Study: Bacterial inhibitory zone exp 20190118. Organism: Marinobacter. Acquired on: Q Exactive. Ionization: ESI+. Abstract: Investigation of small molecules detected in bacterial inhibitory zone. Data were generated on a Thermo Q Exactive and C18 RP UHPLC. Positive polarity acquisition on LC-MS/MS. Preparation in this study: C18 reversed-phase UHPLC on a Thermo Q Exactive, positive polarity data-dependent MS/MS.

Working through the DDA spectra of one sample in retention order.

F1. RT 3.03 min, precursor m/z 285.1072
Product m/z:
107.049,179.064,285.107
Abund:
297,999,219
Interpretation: C16H17N2OS+; most likely C16H16N2OS as [M+H]+. No structure assigned. (p = 0.95).
Annotated peaks: 285.107 precursor; 179.064 C9H11N2S+; 107.049 C7H7O+

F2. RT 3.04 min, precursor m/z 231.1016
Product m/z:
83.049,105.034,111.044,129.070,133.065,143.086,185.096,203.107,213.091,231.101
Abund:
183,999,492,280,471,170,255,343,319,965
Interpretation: Composition C14H15O3+; not identified further. (p = 1.00).
Annotated peaks: 231.101 precursor; 213.091 C14H13O2+ loss of H2O; 203.107 C13H15O2+ loss of CO; 185.096 C13H13O+ loss of CH2O2; 143.086 C11H11+ loss of C3H4O3; 133.065 C9H9O+ loss of C5H6O2; 129.070 C10H9+; 111.044 C6H7O2+; 105.034 C7H5O+; 83.049 C5H7O+

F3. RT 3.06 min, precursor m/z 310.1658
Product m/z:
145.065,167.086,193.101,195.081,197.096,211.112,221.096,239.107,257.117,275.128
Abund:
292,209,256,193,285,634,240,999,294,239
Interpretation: C16H24NO5+; most likely C16H20O5 as [M+NH4]+. No structure assigned. (p = 0.91).
Annotated peaks: 275.128 C16H19O4+ loss of H2O + NH3; 257.117 C16H17O3+ loss of 2 H2O + NH3; 239.107 C16H15O2+ loss of H9NO3; 221.096 C16H13O+ loss of H11NO4; 211.112 C15H15O+ loss of CH9NO4; 197.096 C14H13O+; 195.081 C14H11O+; 193.101 C15H13+; 167.086 C13H11+; 145.065 C10H9O+

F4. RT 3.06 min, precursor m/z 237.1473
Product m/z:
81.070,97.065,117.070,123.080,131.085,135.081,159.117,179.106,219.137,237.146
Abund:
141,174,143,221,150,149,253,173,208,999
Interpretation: Composition C14H21O3+; not identified further. (p = 1.00).
Annotated peaks: 237.146 precursor; 219.137 C14H19O2+ loss of H2O; 179.106 C11H15O2+ loss of C3H6O; 159.117 C12H15+ loss of C2H6O3; 135.081 C9H11O+; 131.085 C10H11+; 123.080 C8H11O+; 117.070 C9H9+; 97.065 C6H9O+; 81.070 C6H9+
Ranked candidates for C14H20O3 [M+H]+: CC(=O)C=C(C)C12OOC(C=C1C)CC2(C)C, p=0.10; none of these, p=0.90

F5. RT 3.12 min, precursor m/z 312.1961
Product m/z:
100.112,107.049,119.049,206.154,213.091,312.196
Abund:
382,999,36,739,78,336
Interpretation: C20H26NO2+; most likely C20H25NO2 as [M+H]+. No structure assigned. (p = 0.92).
Annotated peaks: 312.196 precursor; 213.091 C14H13O2+ loss of C6H13N; 206.154 C13H20NO+; 107.049 C7H7O+; 100.112 C6H14N+

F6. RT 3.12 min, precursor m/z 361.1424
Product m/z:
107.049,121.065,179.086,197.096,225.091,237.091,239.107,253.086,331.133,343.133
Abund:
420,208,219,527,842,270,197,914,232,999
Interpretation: Composition C23H21O4+; not identified further. Possibly formed in the source. (p = 0.99).
Annotated peaks: 343.133 C23H19O3+ loss of H2O; 331.133 C22H19O3+ loss of CH2O; 253.086 C16H13O3+; 239.107 C16H15O2+; 237.091 C16H13O2+; 225.091 C15H13O2+; 197.096 C14H13O+; 179.086 C14H11+; 121.065 C8H9O+; 107.049 C7H7O+

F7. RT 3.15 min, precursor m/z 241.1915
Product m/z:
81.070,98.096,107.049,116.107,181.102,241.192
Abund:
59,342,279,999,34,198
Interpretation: C13H25N2O2+; most likely C13H24N2O2 as [M+H]+. No structure assigned. (p = 0.95).
Annotated peaks: 241.192 precursor; 116.107 C6H14NO+; 107.049 C7H7O+; 98.096 C6H12N+; 81.070 C6H9+
Ranked candidates for C13H24N2O2 [M+H]+: 1-cyclohexyl-3-(3-hydroxycyclohexyl)urea, O=C(NC1CCCCC1)NC1CCCC(O)C1 (in silico), p=0.07; 1-cyclohexyl-3-[(2-hydroxycyclopentyl)methyl]urea, O=C(NCC1CCCC1O)NC1CCCCC1, p=0.03; none of these, p=0.90

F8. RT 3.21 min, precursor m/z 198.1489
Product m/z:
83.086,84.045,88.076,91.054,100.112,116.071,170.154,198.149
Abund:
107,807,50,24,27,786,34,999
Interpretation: C11H20NO2+; most likely C11H19NO2 as [M+H]+. No structure assigned. (p = 0.90).
Annotated peaks: 198.149 precursor; 170.154 C10H20NO+ loss of CO; 116.071 C5H10NO2+ loss of C6H10; 88.076 C4H10NO+; 84.045 C4H6NO+; 83.086 C6H11+

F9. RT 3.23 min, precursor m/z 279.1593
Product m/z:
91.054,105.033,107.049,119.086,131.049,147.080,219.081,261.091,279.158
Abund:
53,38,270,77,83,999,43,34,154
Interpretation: Composition C16H23O4+; not identified further. (p = 1.00).
Annotated peaks: 279.158 precursor; 147.080 C10H11O+; 131.049 C9H7O+; 119.086 C9H11+; 107.049 C7H7O+; 91.054 C7H7+

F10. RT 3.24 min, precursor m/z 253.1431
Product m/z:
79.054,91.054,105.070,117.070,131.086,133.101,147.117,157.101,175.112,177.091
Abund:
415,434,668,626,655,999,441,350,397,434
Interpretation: Composition C14H21O4+; not identified further. (p = 1.00).
Annotated peaks: 177.091 C11H13O2+ loss of C3H8O2; 175.112 C12H15O+ loss of C2H6O3; 157.101 C12H13+ loss of C2H8O4; 147.117 C11H15+; 133.101 C10H13+; 131.086 C10H11+; 117.070 C9H9+; 105.070 C8H9+; 91.054 C7H7+; 79.054 C6H7+

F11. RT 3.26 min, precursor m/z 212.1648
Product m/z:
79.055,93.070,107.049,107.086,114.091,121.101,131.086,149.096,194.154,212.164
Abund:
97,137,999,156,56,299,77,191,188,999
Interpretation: Composition C12H22NO2+; not identified further. (p = 1.00).
Annotated peaks: 212.164 precursor; 194.154 C12H20NO+ loss of H2O; 149.096 C10H13O+ loss of C2H9NO; 131.086 C10H11+ loss of C2H11NO2; 121.101 C9H13+ loss of C3H9NO2; 114.091 C6H12NO+ loss of C6H10O; 107.086 C8H11+; 107.049 C7H7O+; 93.070 C7H9+; 79.055 C6H7+

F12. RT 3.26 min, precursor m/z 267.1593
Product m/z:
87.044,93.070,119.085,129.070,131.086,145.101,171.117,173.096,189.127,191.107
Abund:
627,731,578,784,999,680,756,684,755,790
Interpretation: Ion formula probably C15H23O4+. (p = 0.80).
Annotated peaks: 191.107 C12H15O2+ loss of C3H8O2; 189.127 C13H17O+ loss of C2H6O3; 173.096 C12H13O+ loss of C3H10O3; 171.117 C13H15+ loss of C2H8O4; 145.101 C11H13+; 131.086 C10H11+; 129.070 C10H9+; 119.085 C9H11+; 93.070 C7H9+; 87.044 C4H7O2+

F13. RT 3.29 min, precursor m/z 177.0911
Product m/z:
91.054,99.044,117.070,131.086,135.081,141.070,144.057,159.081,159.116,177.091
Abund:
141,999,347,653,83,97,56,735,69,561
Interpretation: Composition C11H13O2+; not identified further. (p = 1.00) Co-elutes with F10, which gives this ion as a fragment: possibly formed in the source.
Annotated peaks: 177.091 precursor; 159.081 C11H11O+ loss of H2O; 141.070 C11H9+ loss of 2 H2O; 135.081 C9H11O+ loss of C2H2O; 131.086 C10H11+ loss of CH2O2; 117.070 C9H9+ loss of C2H4O2; 99.044 C5H7O2+ loss of C6H6; 91.054 C7H7+ loss of C4H6O2

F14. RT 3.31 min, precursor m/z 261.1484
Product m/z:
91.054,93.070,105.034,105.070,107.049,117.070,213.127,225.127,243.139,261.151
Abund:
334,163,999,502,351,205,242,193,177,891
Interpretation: Composition C16H21O3+; not identified further. (p = 1.00).
Annotated peaks: 261.151 precursor; 243.139 C16H19O2+ loss of H2O; 225.127 C16H17O+ loss of 2 H2O; 213.127 C15H17O+ loss of CH4O2; 117.070 C9H9+; 107.049 C7H7O+; 105.070 C8H9+; 105.034 C7H5O+; 93.070 C7H9+; 91.054 C7H7+

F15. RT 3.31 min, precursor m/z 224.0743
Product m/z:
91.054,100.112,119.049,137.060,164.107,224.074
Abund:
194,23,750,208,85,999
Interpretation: Ion formula probably C11H14NO2S+. (p = 0.74).
Annotated peaks: 224.074 precursor; 164.107 C10H14NO+ loss of COS; 137.060 C8H9O2+ loss of C3H5NS; 119.049 C8H7O+; 91.054 C7H7+

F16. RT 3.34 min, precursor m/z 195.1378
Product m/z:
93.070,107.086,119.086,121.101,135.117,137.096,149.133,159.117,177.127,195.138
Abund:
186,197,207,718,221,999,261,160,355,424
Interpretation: Composition C12H19O2+; not identified further. (p = 0.92).
Annotated peaks: 195.138 precursor; 177.127 C12H17O+ loss of H2O; 159.117 C12H15+ loss of 2 H2O; 149.133 C11H17+ loss of CH2O2; 137.096 C9H13O+ loss of C3H6O; 135.117 C10H15+ loss of C2H4O2; 121.101 C9H13+ loss of C3H6O2; 119.086 C9H11+ loss of C3H8O2; 107.086 C8H11+ loss of C4H8O2; 93.070 C7H9+

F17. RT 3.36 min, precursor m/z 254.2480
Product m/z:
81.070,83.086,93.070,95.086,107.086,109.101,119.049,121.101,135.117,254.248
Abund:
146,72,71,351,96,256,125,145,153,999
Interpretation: Composition C16H32NO+; not identified further. (p = 0.99).
Annotated peaks: 254.248 precursor; 135.117 C10H15+; 121.101 C9H13+; 109.101 C8H13+; 107.086 C8H11+; 95.086 C7H11+; 93.070 C7H9+; 83.086 C6H11+; 81.070 C6H9+
Ranked candidates for C16H28O [M+NH4]+: 3-methoxy-3,7,11-trimethyldodeca-1,6,10-triene, C=CC(C)(CCC=C(C)CCC=C(C)C)OC, p=0.19; 1-methoxy-3,7,11-trimethyldodeca-2,6,10-triene, COCC=C(C)CCC=C(C)CCC=C(C)C, p=0.05; none of these, p=0.76

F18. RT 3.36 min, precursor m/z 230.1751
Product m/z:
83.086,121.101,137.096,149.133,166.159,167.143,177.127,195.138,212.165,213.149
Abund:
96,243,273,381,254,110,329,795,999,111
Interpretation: Composition C12H24NO3+; not identified further. (p = 1.00).
Annotated peaks: 213.149 C12H21O3+ loss of NH3; 212.165 C12H22NO2+ loss of H2O; 195.138 C12H19O2+ loss of H2O + NH3; 177.127 C12H17O+ loss of 2 H2O + NH3; 167.143 C11H19O+ loss of CH5NO2; 166.159 C11H20N+ loss of CH2O2 + H2O; 149.133 C11H17+ loss of CH7NO3; 137.096 C9H13O+ loss of C3H11NO2; 121.101 C9H13+; 83.086 C6H11+

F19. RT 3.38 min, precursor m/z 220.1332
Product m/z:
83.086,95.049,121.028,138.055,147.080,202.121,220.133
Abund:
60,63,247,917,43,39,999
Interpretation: C13H18NO2+; most likely C13H17NO2 as [M+H]+. No structure assigned. (p = 1.00).
Annotated peaks: 220.133 precursor; 202.121 C13H16NO+ loss of H2O; 147.080 C10H11O+ loss of C3H7NO; 138.055 C7H8NO2+ loss of C6H10; 121.028 C7H5O2+ loss of C6H13N; 95.049 C6H7O+; 83.086 C6H11+
Ranked candidates for C13H17NO2 [M+H]+: N-cyclohexyl-4-hydroxybenzamide, O=C(NC1CCCCC1)c1ccc(O)cc1, p=0.10; N-cyclohexyl-2-hydroxybenzamide, O=C(NC1CCCCC1)c1ccccc1O, p=0.08; none of these, p=0.82

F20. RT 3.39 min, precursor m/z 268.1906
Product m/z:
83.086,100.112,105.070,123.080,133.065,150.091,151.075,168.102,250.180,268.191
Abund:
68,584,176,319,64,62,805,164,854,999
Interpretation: C15H26NO3+; most likely C15H25NO3 as [M+H]+. No structure assigned. (p = 0.87).
Annotated peaks: 268.191 precursor; 250.180 C15H24NO2+ loss of H2O; 168.102 C9H14NO2+; 151.075 C9H11O2+; 150.091 C9H12NO+; 133.065 C9H9O+; 123.080 C8H11O+; 105.070 C8H9+; 100.112 C6H14N+; 83.086 C6H11+

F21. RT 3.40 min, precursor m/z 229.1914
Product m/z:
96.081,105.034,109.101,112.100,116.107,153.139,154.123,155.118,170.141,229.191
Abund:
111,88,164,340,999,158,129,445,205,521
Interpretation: Composition C12H25N2O2+; not identified further. (p = 0.95).
Annotated peaks: 229.191 precursor; 155.118 C8H15N2O+ loss of C4H10O; 154.123 C9H16NO+ loss of C3H9NO; 153.139 C9H17N2+ loss of C3H8O2; 116.107 C6H14NO+; 109.101 C8H13+; 105.034 C7H5O+; 96.081 C6H10N+

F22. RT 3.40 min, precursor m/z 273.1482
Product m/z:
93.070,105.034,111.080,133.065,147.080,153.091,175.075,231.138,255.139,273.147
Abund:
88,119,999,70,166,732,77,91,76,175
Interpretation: Composition C17H21O3+; not identified further. Class: Organooxygen compounds. (p = 1.00).
Annotated peaks: 273.147 precursor; 255.139 C17H19O2+ loss of H2O; 231.138 C15H19O2+ loss of C2H2O; 175.075 C11H11O2+ loss of C6H10O; 153.091 C9H13O2+; 147.080 C10H11O+; 133.065 C9H9O+; 111.080 C7H11O+; 105.034 C7H5O+; 93.070 C7H9+

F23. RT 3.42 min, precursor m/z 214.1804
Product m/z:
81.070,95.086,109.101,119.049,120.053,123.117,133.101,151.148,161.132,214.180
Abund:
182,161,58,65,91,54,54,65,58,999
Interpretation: Composition C12H24NO2+; not identified further. (p = 0.94).
Annotated peaks: 214.180 precursor; 161.132 C12H17+ loss of 2 H2O + NH3; 151.148 C11H19+ loss of CH5NO2; 133.101 C10H13+ loss of C2H11NO2; 123.117 C9H15+ loss of C3H9NO2; 109.101 C8H13+; 95.086 C7H11+; 81.070 C6H9+

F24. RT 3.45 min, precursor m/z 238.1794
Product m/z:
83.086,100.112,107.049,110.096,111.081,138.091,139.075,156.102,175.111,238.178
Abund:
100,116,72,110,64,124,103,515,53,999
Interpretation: Composition C14H24NO2+; not identified further. (p = 0.99).
Annotated peaks: 238.178 precursor; 175.111 C12H15O+ loss of C2H9NO; 156.102 C8H14NO2+ loss of C6H10; 139.075 C8H11O2+ loss of C6H13N; 138.091 C8H12NO+; 111.081 C7H11O+; 110.096 C7H12N+; 107.049 C7H7O+; 100.112 C6H14N+; 83.086 C6H11+

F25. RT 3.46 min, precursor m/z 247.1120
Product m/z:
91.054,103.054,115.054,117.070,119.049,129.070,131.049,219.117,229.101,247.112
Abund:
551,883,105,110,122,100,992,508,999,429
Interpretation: Composition C18H15O+; not identified further. (p = 1.00).
Annotated peaks: 247.112 precursor; 229.101 C18H13+ loss of H2O; 219.117 C17H15+ loss of CO; 131.049 C9H7O+; 129.070 C10H9+; 119.049 C8H7O+; 117.070 C9H9+; 115.054 C9H7+; 103.054 C8H7+; 91.054 C7H7+

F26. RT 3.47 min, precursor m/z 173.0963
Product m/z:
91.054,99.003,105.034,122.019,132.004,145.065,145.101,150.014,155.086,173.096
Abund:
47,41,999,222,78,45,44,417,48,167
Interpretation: Composition C12H13O+; not identified further. (p = 0.99).
Annotated peaks: 173.096 precursor; 155.086 C12H11+ loss of H2O; 145.101 C11H13+ loss of CO; 145.065 C10H9O+ loss of C2H4; 105.034 C7H5O+ loss of C5H8; 91.054 C7H7+ loss of C5H6O
Ranked candidates for C12H14O2 [M+H-H2O]+: O=C(CCC=CCO)c1ccccc1 (in silico), p=0.08; 4-hydroxy-1-phenylhex-5-en-1-one, C=CC(O)CCC(=O)c1ccccc1, p=0.03; none of these, p=0.89

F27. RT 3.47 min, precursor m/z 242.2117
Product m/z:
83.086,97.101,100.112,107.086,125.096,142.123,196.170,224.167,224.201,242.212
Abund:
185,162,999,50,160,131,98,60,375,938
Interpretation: C14H28NO2+; most likely C14H27NO2 as [M+H]+. No structure assigned. (p = 0.93).
Annotated peaks: 242.212 precursor; 224.201 C14H26NO+ loss of H2O; 196.170 C12H22NO+ loss of C2H6O; 142.123 C8H16NO+; 125.096 C8H13O+; 107.086 C8H11+; 100.112 C6H14N+; 97.101 C7H13+; 83.086 C6H11+
Ranked candidates for C14H27NO2 [M+H]+: O=C(CCCCCCCO)NC1CCCCC1 (in silico), p=0.15; none of these, p=0.85

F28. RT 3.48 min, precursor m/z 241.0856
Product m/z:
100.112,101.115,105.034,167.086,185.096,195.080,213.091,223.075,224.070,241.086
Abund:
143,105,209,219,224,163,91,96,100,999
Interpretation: Composition C15H13O3+; not identified further. (p = 0.99).
Annotated peaks: 241.086 precursor; 223.075 C15H11O2+ loss of H2O; 213.091 C14H13O2+ loss of CO; 195.080 C14H11O+ loss of CH2O2; 185.096 C13H13O+ loss of C2O2; 167.086 C13H11+ loss of C2H2O3; 105.034 C7H5O+

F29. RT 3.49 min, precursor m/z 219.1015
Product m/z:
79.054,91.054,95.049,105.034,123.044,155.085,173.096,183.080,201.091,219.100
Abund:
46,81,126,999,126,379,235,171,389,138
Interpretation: Composition C13H15O3+; not identified further. (p = 1.00).
Annotated peaks: 219.100 precursor; 201.091 C13H13O2+ loss of H2O; 183.080 C13H11O+ loss of 2 H2O; 173.096 C12H13O+ loss of CH2O2; 155.085 C12H11+ loss of CH2O2 + H2O; 123.044 C7H7O2+ loss of C6H8O; 105.034 C7H5O+; 95.049 C6H7O+; 91.054 C7H7+; 79.054 C6H7+

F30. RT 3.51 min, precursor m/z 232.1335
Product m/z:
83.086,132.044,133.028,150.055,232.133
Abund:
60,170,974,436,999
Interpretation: C14H18NO2+; most likely C14H17NO2 as [M+H]+. No structure assigned. (p = 0.99).
Annotated peaks: 232.133 precursor; 150.055 C8H8NO2+ loss of C6H10; 133.028 C8H5O2+ loss of C6H13N; 132.044 C8H6NO+; 83.086 C6H11+
Ranked candidates for C14H17NO2 [M+H]+: 3-(cyclohexylamino)-3H-2-benzofuran-1-one, O=C1OC(NC2CCCCC2)c2ccccc21, p=0.31; 2-cyclohexyl-3-hydroxy-3H-isoindol-1-one, O=C1c2ccccc2C(O)N1C1CCCCC1, p=0.03; none of these, p=0.66

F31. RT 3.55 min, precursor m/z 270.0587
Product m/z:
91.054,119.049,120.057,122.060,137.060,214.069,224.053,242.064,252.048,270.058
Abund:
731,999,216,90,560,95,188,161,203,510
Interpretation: C15H12NO2S+; most likely C15H11NO2S as [M+H]+. No structure assigned. (p = 0.97).
Annotated peaks: 270.058 precursor; 252.048 C15H10NOS+ loss of H2O; 242.064 C14H12NOS+ loss of CO; 224.053 C14H10NS+ loss of CH2O2; 214.069 C13H12NS+ loss of C2O2; 122.060 C7H8NO+; 119.049 C8H7O+; 91.054 C7H7+
Ranked candidates for C15H11NO2S [M+H]+: O=C(COc1nc2ccccc2s1)c1ccccc1 (in silico), p=0.09; 3-phenacyl-1,3-benzothiazol-2-one, O=C(Cn1c(=O)sc2ccccc21)c1ccccc1, p=0.05; none of these, p=0.86

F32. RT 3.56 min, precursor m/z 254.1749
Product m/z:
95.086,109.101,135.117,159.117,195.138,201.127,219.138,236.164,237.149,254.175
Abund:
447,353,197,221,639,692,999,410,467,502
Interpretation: Composition C14H24NO3+; not identified further. (p = 1.00).
Annotated peaks: 254.175 precursor; 237.149 C14H21O3+ loss of NH3; 236.164 C14H22NO2+ loss of H2O; 219.138 C14H19O2+ loss of H2O + NH3; 201.127 C14H17O+ loss of 2 H2O + NH3; 195.138 C12H19O2+ loss of C2H5NO; 159.117 C12H15+ loss of C2H9NO3; 135.117 C10H15+; 109.101 C8H13+; 95.086 C7H11+

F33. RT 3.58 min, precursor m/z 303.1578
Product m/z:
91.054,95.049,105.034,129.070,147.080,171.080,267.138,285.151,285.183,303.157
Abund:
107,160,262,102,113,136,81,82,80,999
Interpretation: Composition C18H23O4+; not identified further. (p = 0.98).
Annotated peaks: 303.157 precursor; 285.151 C18H21O3+ loss of H2O; 267.138 C18H19O2+ loss of 2 H2O; 171.080 C12H11O+; 147.080 C10H11O+; 129.070 C10H9+; 105.034 C7H5O+; 95.049 C6H7O+; 91.054 C7H7+

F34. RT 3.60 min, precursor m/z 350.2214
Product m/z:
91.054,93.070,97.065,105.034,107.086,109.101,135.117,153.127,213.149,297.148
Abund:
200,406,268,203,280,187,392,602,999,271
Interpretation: C16H32NO7+; most likely C16H28O7 as [M+NH4]+. No structure assigned. (p = 0.92).
Annotated peaks: 213.149 C12H21O3+; 153.127 C10H17O+; 135.117 C10H15+; 109.101 C8H13+; 107.086 C8H11+; 105.034 C7H5O+; 97.065 C6H9O+; 93.070 C7H9+; 91.054 C7H7+

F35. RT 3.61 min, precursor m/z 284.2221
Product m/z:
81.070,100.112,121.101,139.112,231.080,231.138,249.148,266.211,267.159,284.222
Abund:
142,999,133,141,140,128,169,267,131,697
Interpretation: Composition C16H30NO3+; not identified further. (p = 1.00).
Annotated peaks: 284.222 precursor; 266.211 C16H28NO2+ loss of H2O; 139.112 C9H15O+; 121.101 C9H13+; 100.112 C6H14N+; 81.070 C6H9+

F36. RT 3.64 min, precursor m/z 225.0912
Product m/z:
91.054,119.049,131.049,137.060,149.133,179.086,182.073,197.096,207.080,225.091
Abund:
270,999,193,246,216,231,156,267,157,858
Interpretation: Composition C15H13O2+; not identified further. (p = 0.92).
Annotated peaks: 225.091 precursor; 207.080 C15H11O+ loss of H2O; 197.096 C14H13O+ loss of CO; 179.086 C14H11+ loss of CH2O2; 137.060 C8H9O2+ loss of C7H4; 131.049 C9H7O+ loss of C6H6O; 119.049 C8H7O+; 91.054 C7H7+

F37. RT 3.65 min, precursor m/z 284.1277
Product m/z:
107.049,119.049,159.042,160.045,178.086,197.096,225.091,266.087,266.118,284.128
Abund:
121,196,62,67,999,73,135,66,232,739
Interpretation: Composition C17H18NO3+; not identified further. (p = 0.99).
Annotated peaks: 284.128 precursor; 266.118 C17H16NO2+ loss of H2O; 225.091 C15H13O2+ loss of C2H5NO; 197.096 C14H13O+ loss of C3H5NO2; 178.086 C10H12NO2+; 119.049 C8H7O+; 107.049 C7H7O+

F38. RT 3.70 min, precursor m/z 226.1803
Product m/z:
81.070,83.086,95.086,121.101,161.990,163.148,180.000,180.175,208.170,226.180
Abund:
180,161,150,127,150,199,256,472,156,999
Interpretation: Composition C13H24NO2+; not identified further. (p = 1.00).
Annotated peaks: 226.180 precursor; 208.170 C13H22NO+ loss of H2O; 180.175 C12H22N+ loss of CH2O2; 163.148 C12H19+ loss of CH5NO2; 121.101 C9H13+; 95.086 C7H11+; 83.086 C6H11+; 81.070 C6H9+
Ranked candidates: 13-amino-13-oxotridecanoic acid, NC(=O)CCCCCCCCCCCC(=O)O as [M+H-H2O]+ (in silico), p=0.09; azacyclotetradecane-2,14-dione, O=C1CCCCCCCCCCCC(=O)N1 as [M+H]+, p=0.03; 12-(methylamino)-12-oxododecanoic acid, CNC(=O)CCCCCCCCCCC(=O)O as [M+H-H2O]+, p=0.03; none of these, p=0.85
